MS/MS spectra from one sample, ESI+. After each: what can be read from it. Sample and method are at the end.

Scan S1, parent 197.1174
81.070 14 C6H9+
91.055 13 C7H7+
93.070 19 C7H9+
95.050 15 C6H7O+
95.086 18 C7H11+
107.086 31 C8H11+ (C3H6O3 lost)
109.065 24 C7H9O+ (C4H8O2 lost)
109.102 23 C8H13+ (C3H4O3 lost)
119.086 20 C9H11+ (C2H6O3 lost)
121.065 14 C8H9O+ (C3H8O2 lost)
123.081 25 C8H11O+ (C3H6O2 lost)
133.101 41 C10H13+ (CH2O2 + H2O lost)
135.117 35 C10H15+ (CH2O3 lost)
137.060 33 C8H9O2+ (C3H8O lost)
137.096 60 C9H13O+ (C2H4O2 lost)
151.076 13 C9H11O2+ (C2H6O lost)
151.112 30 C10H15O+ (CH2O2 lost)
155.107 41 C9H15O2+ (C2H2O lost)
161.096 31 C11H13O+ (2 H2O lost)
169.101 18
179.107 100 C11H15O2+ (H2O lost)
197.117 100 C11H17O3+ precursor
Assignment: Likely formula C11H16O3 ([M+H]+, ion C11H17O3+). (p = 0.75). RT 5.5 min.
Structure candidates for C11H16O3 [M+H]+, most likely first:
- Loliolide, CC1(C)CC(O)CC2(C)OC(=O)C=C12: 14%
- not listed: 86%

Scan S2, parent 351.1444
159.081 9 C11H11O+
173.096 9 C12H13O+
175.076 9 C11H11O2+
189.091 10 C12H13O2+
199.112 10 C14H15O+
203.107 12 C13H15O2+
213.091 13 C14H13O2+
217.086 10 C13H13O3+
217.121 9
227.107 14 C15H15O2+
231.102 16 C14H15O3+
245.117 17
255.102 9 C16H15O3+ (C2H8O4 lost)
259.095 11
259.134 10 C16H19O3+ (C2H4O4 lost)
273.113 15 C16H17O4+ (C2H6O3 lost)
287.128 17 C17H19O4+ (CH2O2 + H2O lost)
291.125 14
305.139 17 C17H21O5+ (CH2O2 lost)
319.120 11
333.134 17 C18H21O6+ (H2O lost)
351.144 100 C18H23O7+ precursor
Assignment: Ion formula C18H23O7+; adduct and structure open. (p = 1.00). RT 5.5 min.

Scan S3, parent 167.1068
57.034 20 C3H5O+
79.055 11 C6H7+ (C4H8O2 lost)
81.070 2
83.050 3
84.960 33
93.070 18 C7H9+ (C3H6O2 lost)
95.050 10 C6H7O+ (C4H8O lost)
102.971 5
105.070 13 C8H9+ (C2H6O2 lost)
107.049 100 C7H7O+ (C3H8O lost)
107.086 46 C8H11+ (C2H4O2 lost)
109.065 4 C7H9O+ (C3H6O lost)
111.081 3
121.065 2
121.101 22 C9H13+ (CH2O2 lost)
125.060 2
125.096 2
131.086 7 C10H11+ (2 H2O lost)
139.075 3
149.096 43 C10H13O+ (H2O lost)
167.107 18 C10H15O2+ precursor
Assignment: Ion formula C10H15O2+; adduct and structure open. (p = 1.00). RT 5.2 min.

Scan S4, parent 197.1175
79.055 11 C6H7+
81.070 12 C6H9+
85.029 11 C4H5O2+
93.070 15 C7H9+
95.050 11 C6H7O+
95.086 18 C7H11+
105.070 15 C8H9+ (C3H8O3 lost)
107.086 17 C8H11+ (C3H6O3 lost)
109.065 14 C7H9O+ (C4H8O2 lost)
109.102 14 C8H13+ (C3H4O3 lost)
119.086 28 C9H11+ (C2H6O3 lost)
121.065 100 C8H9O+ (C3H8O2 lost)
123.081 60 C8H11O+ (C3H6O2 lost)
133.101 33 C10H13+ (CH2O2 + H2O lost)
135.117 15 C10H15+ (CH2O3 lost)
137.060 17 C8H9O2+ (C3H8O lost)
137.096 94 C9H13O+ (C2H4O2 lost)
151.112 23 C10H15O+ (CH2O2 lost)
161.096 15 C11H13O+ (2 H2O lost)
165.091 70 C10H13O2+ (CH4O lost)
179.107 60 C11H15O2+ (H2O lost)
197.117 43 C11H17O3+ precursor
Assignment: Ion formula C11H17O3+; adduct and structure open. (p = 1.00). RT 5.6 min.

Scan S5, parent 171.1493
55.055 7 C4H7+
57.034 3
72.045 58 C3H6NO+ (C6H13N lost)
83.086 19 C6H11+ (C3H8N2O lost)
88.953 2
89.071 87 C3H9N2O+ (C6H10 lost)
93.070 2
107.086 2
111.044 7
125.096 2
128.062 2
143.086 5
148.018 2
153.091 3
156.094 4
171.149 100 C9H19N2O+ precursor
Assignment: Likely formula C9H18N2O ([M+H]+, ion C9H19N2O+). (p = 0.91). RT 5.6 min.
Structure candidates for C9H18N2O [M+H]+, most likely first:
- 3-Cyclohexyl-1,1-dimethylurea, CN(C)C(=O)NC1CCCCC1: 24%
- not listed: 76%

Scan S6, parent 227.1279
79.055 4 C6H7+
81.070 4
86.097 5
95.050 5 C6H7O+
97.065 4
99.044 4 C5H7O2+
107.049 13 C7H7O+
107.086 5 C8H11+
113.060 5 C6H9O2+
121.101 9 C9H13+
131.086 7 C10H11+ (C2H8O4 lost)
145.101 15 C11H13+ (CH6O4 lost)
149.096 6 C10H13O+ (C2H6O3 lost)
155.086 23 C12H11+ (H8O4 lost)
163.112 11 C11H15O+ (CH2O2 + H2O lost)
167.071 6 C9H11O3+ (C3H8O lost)
173.096 42 C12H13O+ (3 H2O lost)
181.122 9 C11H17O2+ (CH2O2 lost)
191.107 100 C12H15O2+ (2 H2O lost)
199.112 4
209.117 17
227.128 14 C12H19O4+ precursor
Assignment: Likely formula C12H18O4 ([M+H]+, ion C12H19O4+). (p = 0.93). RT 5.7 min.

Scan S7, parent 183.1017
79.055 5 C6H7+
81.070 3
95.086 19 C7H11+ (C3H4O3 lost)
99.044 2
105.070 20 C8H9+ (C2H6O3 lost)
109.065 5 C7H9O+ (C3H6O2 lost)
113.964 5
123.081 100 C8H11O+ (C2H4O2 lost)
131.974 5
133.065 6 C9H9O+ (CH6O2 lost)
151.075 46 C9H11O2+ (CH4O lost)
159.970 2
165.091 2
183.101 4 C10H15O3+ precursor
Assignment: Ion formula C10H15O3+; adduct and structure open. (p = 1.00). RT 5.8 min.

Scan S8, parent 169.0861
55.019 6
67.055 4
79.055 10 C6H7+ (C3H6O3 lost)
81.070 40 C6H9+ (C3H4O3 lost)
91.055 24 C7H7+ (C2H6O3 lost)
93.070 3 C7H9+ (C2H4O3 lost)
95.050 11 C6H7O+ (C3H6O2 lost)
95.086 10 C7H11+ (C2H2O3 lost)
99.081 7 C6H11O+ (C3H2O2 lost)
105.070 4
107.050 3 C7H7O+ (C2H6O2 lost)
109.065 100 C7H9O+ (C2H4O2 lost)
111.044 7 C6H7O2+ (C3H6O lost)
123.081 71 C8H11O+ (CH2O2 lost)
127.076 14 C7H11O2+ (C2H2O lost)
133.065 3
137.060 26 C8H9O2+ (CH4O lost)
141.070 3
141.091 21 C8H13O2+ (CO lost)
151.075 14 C9H11O2+ (H2O lost)
154.078 3
169.086 41 C9H13O3+ precursor
Assignment: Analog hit: Vanylglycol | COc1cc(C(O)CO)ccc1O | [M+H-H2O]+ | delta +2.0157 | +H2. That gives C9H13O3+. The link is tentative. RT 5.2 min.

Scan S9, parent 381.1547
173.096 14 C12H13O+
187.112 15 C13H15O+
201.091 22 C13H13O2+
203.107 13 C13H15O2+
215.107 22 C14H15O2+
229.087 14 C14H13O3+
229.122 21 C15H17O2+
243.102 16 C15H15O3+
257.117 27 C16H17O3+
261.113 13 C15H17O4+
275.128 23 C16H19O4+
285.112 22
299.128 15 C18H19O4+ (CH6O4 lost)
303.124 27 C17H19O5+ (C2H6O3 lost)
317.139 24 C18H21O5+ (CH2O2 + H2O lost)
321.137 18
331.119 18 C18H19O6+ (CH6O2 lost)
335.150 17 C18H23O6+ (CH2O2 lost)
345.134 19 C19H21O6+ (2 H2O lost)
349.134 26
363.146 36 C19H23O7+ (H2O lost)
381.155 100 C19H25O8+ precursor
Assignment: Likely formula C19H24O8 ([M+H]+, ion C19H25O8+). (p = 0.94). RT 5.3 min.

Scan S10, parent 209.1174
79.055 9 C6H7+
83.050 11 C5H7O+
93.070 21 C7H9+
105.070 12 C8H9+
107.086 22 C8H11+
109.065 18 C7H9O+
119.086 10 C9H11+ (C3H6O3 lost)
121.065 22 C8H9O+ (C4H8O2 lost)
121.101 22 C9H13+ (C3H4O3 lost)
131.086 14 C10H11+ (C2H6O3 lost)
135.081 22 C9H11O+ (C3H6O2 lost)
135.117 10 C10H15+ (C2H2O3 lost)
145.101 29 C11H13+ (CH2O2 + H2O lost)
149.060 25 C9H9O2+ (C3H8O lost)
149.096 68 C10H13O+ (C2H4O2 lost)
163.076 16 C10H11O2+ (C2H6O lost)
163.112 42 C11H15O+ (CH2O2 lost)
173.096 12 C12H13O+ (2 H2O lost)
181.086 12 C10H13O3+ (C2H4 lost)
181.101 9
191.107 46 C12H15O2+ (H2O lost)
209.117 100 C12H17O3+ precursor
Assignment: Ion formula C12H17O3+; adduct and structure open. Possibly formed in the source. (p = 1.00). RT 5.4 min.

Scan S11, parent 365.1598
173.096 22 C12H13O+
199.111 21 C14H15O+
201.091 27 C13H13O2+
213.091 27 C14H13O2+
227.106 25 C15H15O2+
231.102 24 C14H15O3+
241.123 24 C16H17O2+
245.116 21
255.102 20 C16H15O3+
259.096 26
259.131 21
273.113 25 C16H17O4+ (C3H8O3 lost)
287.092 26 C16H15O5+ (C3H10O2 lost)
287.128 35 C17H19O4+ (C2H6O3 lost)
301.144 30 C18H21O4+ (CH2O2 + H2O lost)
305.105 22
319.121 25
319.152 30
333.143 23
347.113 25
347.151 39 C19H23O6+ (H2O lost)
365.162 100 C19H25O7+ precursor
Assignment: Likely formula C19H24O7 ([M+H]+, ion C19H25O7+). (p = 0.94). RT 5.2 min.

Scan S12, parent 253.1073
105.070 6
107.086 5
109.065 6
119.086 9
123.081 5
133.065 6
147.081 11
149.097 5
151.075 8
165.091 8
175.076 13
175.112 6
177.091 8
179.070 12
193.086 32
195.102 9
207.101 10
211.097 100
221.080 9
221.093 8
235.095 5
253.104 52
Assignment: Not annotated. RT 5.5 min.

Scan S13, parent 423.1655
211.113 9 C15H15O+
215.107 10 C14H15O2+
229.123 10 C15H17O2+
239.108 10 C16H15O2+
241.123 10 C16H17O2+
243.102 14 C15H15O3+
257.118 15 C16H17O3+
271.097 10 C16H15O4+
285.112 13 C17H17O4+
299.128 15 C18H19O4+
303.123 10 C17H19O5+
313.107 10 C18H17O5+
327.123 13 C19H19O5+ (C2H8O4 lost)
331.120 11
345.134 17 C19H21O6+ (C2H6O3 lost)
359.150 12 C20H23O6+ (CH2O2 + H2O lost)
363.146 11 C19H23O7+ (C2H4O2 lost)
373.130 10 C20H21O7+ (CH6O2 lost)
377.162 11
391.143 10
405.152 14
423.169 100 C21H27O9+ precursor
Assignment: Ion formula C21H27O9+; adduct and structure open. (p = 0.99). RT 5.8 min.

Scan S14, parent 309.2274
57.034 7 C3H5O+
59.050 100 C3H7O+
117.091 18 C6H13O2+
119.086 3
133.102 3
147.081 3
157.102 3
161.096 5 C11H13O+
175.075 5
175.112 4
189.091 5
203.070 3
203.107 6
217.085 4
217.121 4
221.115 3
231.101 6
245.116 4
249.110 5
263.129 5
277.110 4
291.125 5
Assignment: Likely formula C15H32O6 ([M+H]+, ion C15H33O6+). (p = 0.99). RT 5.6 min.
Structure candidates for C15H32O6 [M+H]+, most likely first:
- PPG (5), CC(O)COC(C)COC(C)COC(C)COC(C)CO: 30%
- CC(O)COC(C)COCC(C)OCC(C)OCC(C)O: 8%
- not listed: 62%

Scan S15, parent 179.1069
79.055 7 C6H7+
81.070 12 C6H9+ (C5H6O2 lost)
91.055 21 C7H7+ (C4H8O2 lost)
93.070 11 C7H9+ (C4H6O2 lost)
95.050 8 C6H7O+ (C5H8O lost)
95.086 7 C7H11+ (C4H4O2 lost)
105.070 33 C8H9+ (C3H6O2 lost)
107.086 16 C8H11+ (C3H4O2 lost)
109.065 11 C7H9O+ (C4H6O lost)
109.102 11 C8H13+ (C3H2O2 lost)
119.049 9 C8H7O+ (C3H8O lost)
119.086 36 C9H11+ (C2H4O2 lost)
123.081 11 C8H11O+ (C3H4O lost)
133.065 13 C9H9O+ (C2H6O lost)
133.101 90 C10H13+ (CH2O2 lost)
137.060 11 C8H9O2+ (C3H6 lost)
137.096 19 C9H13O+ (C2H2O lost)
151.076 14 C9H11O2+ (C2H4 lost)
151.112 76 C10H15O+ (CO lost)
161.060 17
161.096 30 C11H13O+ (H2O lost)
179.107 100 C11H15O2+ precursor
Assignment: Ion formula C11H15O2+; adduct and structure open. (p = 1.00). RT 5.5 min.

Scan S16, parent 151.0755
67.055 4
79.055 5 C6H7+ (C3H4O2 lost)
81.070 4
93.070 2
95.086 14 C7H11+ (C2O2 lost)
105.070 27 C8H9+ (CH2O2 lost)
123.081 100 C8H11O+ (CO lost)
128.019 2
133.065 4 C9H9O+ (H2O lost)
151.075 9 C9H11O2+ precursor
Assignment: Ion formula C9H11O2+; adduct and structure open. (p = 1.00). RT 5.7 min.

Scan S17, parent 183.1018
67.055 6 C5H7+
69.034 10 C4H5O+
81.070 9 C6H9+
95.050 8 C6H7O+ (C4H8O2 lost)
95.086 25 C7H11+ (C3H4O3 lost)
99.044 27 C5H7O2+ (C5H8O lost)
105.070 15 C8H9+ (C2H6O3 lost)
109.065 22 C7H9O+ (C3H6O2 lost)
113.964 27
119.086 6 C9H11+ (CH2O2 + H2O lost)
123.044 10 C7H7O2+ (C3H8O lost)
123.081 100 C8H11O+ (C2H4O2 lost)
131.974 35
133.065 6 C9H9O+ (CH6O2 lost)
137.096 14 C9H13O+ (CH2O2 lost)
141.091 7 C8H13O2+ (C2H2O lost)
151.075 29 C9H11O2+ (CH4O lost)
155.086 11
155.106 6 C9H15O2+ (CO lost)
159.969 15
165.091 17 C10H13O2+ (H2O lost)
183.102 30 C10H15O3+ precursor
Assignment: Ion formula C10H15O3+; adduct and structure open. (p = 0.98). RT 5.7 min.

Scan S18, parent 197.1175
71.013 22 C3H3O2+
91.055 15 C7H7+
93.070 23 C7H9+
95.050 15 C6H7O+
95.086 25 C7H11+
107.086 40 C8H11+ (C3H6O3 lost)
109.065 27 C7H9O+ (C4H8O2 lost)
109.101 33 C8H13+ (C3H4O3 lost)
119.086 28 C9H11+ (C2H6O3 lost)
123.081 32 C8H11O+ (C3H6O2 lost)
133.101 39 C10H13+ (CH2O2 + H2O lost)
135.117 38 C10H15+ (CH2O3 lost)
137.060 45 C8H9O2+ (C3H8O lost)
137.096 58 C9H13O+ (C2H4O2 lost)
151.076 16 C9H11O2+ (C2H6O lost)
151.112 19 C10H15O+ (CH2O2 lost)
155.107 40 C9H15O2+ (C2H2O lost)
161.096 30 C11H13O+ (2 H2O lost)
165.091 17 C10H13O2+ (CH4O lost)
169.101 22
179.107 100 C11H15O2+ (H2O lost)
197.117 87 C11H17O3+ precursor
Assignment: Likely formula C11H16O3 ([M+H]+, ion C11H17O3+). (p = 0.96). RT 5.4 min.
Structure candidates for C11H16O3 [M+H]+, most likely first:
- Loliolide, CC1(C)CC(O)CC2(C)OC(=O)C=C12: 32%
- not listed: 68%

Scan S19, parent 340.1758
74.024 19 C2H4NO2+
80.050 22 C5H6N+
95.086 37 C7H11+
119.086 11 C9H11+
133.101 14 C10H13+
140.071 11 C7H10NO2+
155.107 11 C9H15O2+
161.096 14 C11H13O+
166.087 13 C9H12NO2+
175.112 36 C12H15O+
179.107 9 C11H15O2+
202.123 24 C13H16NO+
203.107 34 C13H15O2+
207.138 20 C13H19O2+
230.118 10 C14H16NO2+
234.149 18 C14H20NO2+
235.133 9 C14H19O3+
262.144 19 C15H20NO3+ (C2H6O3 lost)
280.154 12 C15H22NO4+ (C2H4O2 lost)
294.170 78 C16H24NO4+ (CH2O2 lost)
308.149 12 C16H22NO5+ (CH4O lost)
340.176 100 C17H26NO6+ precursor
Assignment: Likely formula C17H25NO6 ([M+H]+, ion C17H26NO6+). (p = 0.97). RT 5.2 min.

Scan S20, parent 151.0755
67.055 8 C5H7+ (C4H4O2 lost)
81.070 5 C6H9+ (C3H2O2 lost)
89.060 5
93.070 4 C7H9+ (C2H2O2 lost)
95.050 3
95.086 30 C7H11+ (C2O2 lost)
105.070 3
123.081 100 C8H11O+ (CO lost)
128.019 5
141.091 32
146.030 2
151.075 22 C9H11O2+ precursor
Assignment: Ion formula C9H11O2+; adduct and structure open. (p = 1.00). RT 5.3 min.

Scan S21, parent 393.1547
199.113 11 C14H15O+
213.092 9 C14H13O2+
215.107 9 C14H15O2+
227.107 16 C15H15O2+
241.123 14 C16H17O2+
255.101 14
259.096 10
269.117 16
273.113 12 C16H17O4+
283.134 10 C18H19O3+
287.128 13 C17H19O4+
301.109 12 C17H17O5+ (C3H8O3 lost)
301.138 11
315.123 20 C18H19O5+ (C2H6O3 lost)
329.138 18 C19H21O5+ (CH2O2 + H2O lost)
333.138 17
343.121 10
347.150 23 C19H23O6+ (CH2O2 lost)
357.133 10
361.136 15
375.146 20 C20H23O7+ (H2O lost)
393.155 100 C20H25O8+ precursor
Assignment: Ion formula C20H25O8+; adduct and structure open. (p = 1.00). RT 5.2 min.

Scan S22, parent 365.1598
173.097 21 C12H13O+
199.112 21 C14H15O+
215.107 21 C14H15O2+
217.086 20 C13H13O3+
227.107 28 C15H15O2+
231.101 22
241.122 19
245.117 20 C15H17O3+
259.096 25
259.132 20
273.113 20 C16H17O4+ (C3H8O3 lost)
287.092 18 C16H15O5+ (C3H10O2 lost)
287.128 31 C17H19O4+ (C2H6O3 lost)
301.144 25 C18H21O4+ (CH2O2 + H2O lost)
305.103 18 C16H17O6+ (C3H8O lost)
305.141 22
319.154 30 C18H23O5+ (CH2O2 lost)
329.139 18 C19H21O5+ (2 H2O lost)
333.144 21
347.113 18
347.151 35 C19H23O6+ (H2O lost)
365.160 100 C19H25O7+ precursor
Assignment: Likely formula C19H24O7 ([M+H]+, ion C19H25O7+). (p = 0.93). RT 5.4 min.

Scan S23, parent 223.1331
93.070 25 C7H9+
95.050 28 C6H7O+
107.086 38 C8H11+
119.086 27 C9H11+
121.065 30 C8H9O+
121.101 36 C9H13+
123.081 29 C8H11O+
135.081 54 C9H11O+ (C4H8O2 lost)
135.117 24 C10H15+ (C3H4O3 lost)
145.101 37 C11H13+ (C2H6O3 lost)
149.060 31 C9H9O2+ (C4H10O lost)
149.096 50 C10H13O+ (C3H6O2 lost)
159.117 26 C12H15+ (CH2O2 + H2O lost)
163.076 67 C10H11O2+ (C3H8O lost)
163.112 100 C11H15O+ (C2H4O2 lost)
165.091 22 C10H13O2+ (C3H6O lost)
177.091 44 C11H13O2+ (C2H6O lost)
177.128 32 C12H17O+ (CH2O2 lost)
191.107 24 C12H15O2+ (CH4O lost)
205.086 23
205.122 57 C13H17O2+ (H2O lost)
223.133 80 C13H19O3+ precursor
Assignment: Likely formula C13H18O3 ([M+H]+, ion C13H19O3+). (p = 0.78). RT 5.5 min.

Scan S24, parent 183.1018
71.050 14 C4H7O+
79.055 17 C6H7+
81.070 4
93.070 3
95.086 11 C7H11+ (C3H4O3 lost)
99.044 100 C5H7O2+ (C5H8O lost)
105.070 9 C8H9+ (C2H6O3 lost)
109.065 10 C7H9O+ (C3H6O2 lost)
113.964 10
119.086 17 C9H11+ (CH2O2 + H2O lost)
121.065 4 C8H9O+ (C2H6O2 lost)
123.044 5 C7H7O2+ (C3H8O lost)
123.081 55 C8H11O+ (C2H4O2 lost)
131.974 10
133.065 4
137.096 38 C9H13O+ (CH2O2 lost)
141.091 3
147.080 4 C10H11O+ (2 H2O lost)
151.075 10 C9H11O2+ (CH4O lost)
159.969 5
165.091 49 C10H13O2+ (H2O lost)
183.102 18 C10H15O3+ precursor
Assignment: Ion formula C10H15O3+; adduct and structure open. (p = 1.00). RT 5.6 min.

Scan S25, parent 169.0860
67.055 4
79.055 4
81.070 20 C6H9+ (C3H4O3 lost)
85.065 3
91.055 12 C7H7+ (C2H6O3 lost)
95.050 8 C6H7O+ (C3H6O2 lost)
95.086 15 C7H11+ (C2H2O3 lost)
99.081 4
105.070 9 C8H9+ (CH2O2 + H2O lost)
107.086 3
109.065 55 C7H9O+ (C2H4O2 lost)
111.044 3
113.060 9 C6H9O2+ (C3H4O lost)
123.081 100 C8H11O+ (CH2O2 lost)
127.076 8 C7H11O2+ (C2H2O lost)
133.065 7 C9H9O+ (2 H2O lost)
137.060 16 C8H9O2+ (CH4O lost)
141.070 3
141.091 8 C8H13O2+ (CO lost)
151.075 23 C9H11O2+ (H2O lost)
154.078 3
169.086 56 C9H13O3+ precursor
Assignment: Ion formula C9H13O3+; adduct and structure open. (p = 1.00). RT 5.4 min.
Structure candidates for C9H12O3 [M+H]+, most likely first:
- 3-methyl-2-(3-oxobutyl)-2H-furan-5-one, CC(=O)CCC1OC(=O)C=C1C: 18%
- Epoxyoxophorone, CC1(C)CC(=O)C2OC2(C)C1=O: 4%
- 2-(3-oxobutyl)cyclopentane-1,3-dione, CC(=O)CCC1C(=O)CCC1=O: 3%
- CC(=O)CCC1=C(C)COC1=O (in silico): 3%
- not listed: 72%

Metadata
Source given for the study: environmental samples
Run details: material: algae extract 5% in marine DOM; method: laboratory 7; extract: PPL solid-phase extraction
Study: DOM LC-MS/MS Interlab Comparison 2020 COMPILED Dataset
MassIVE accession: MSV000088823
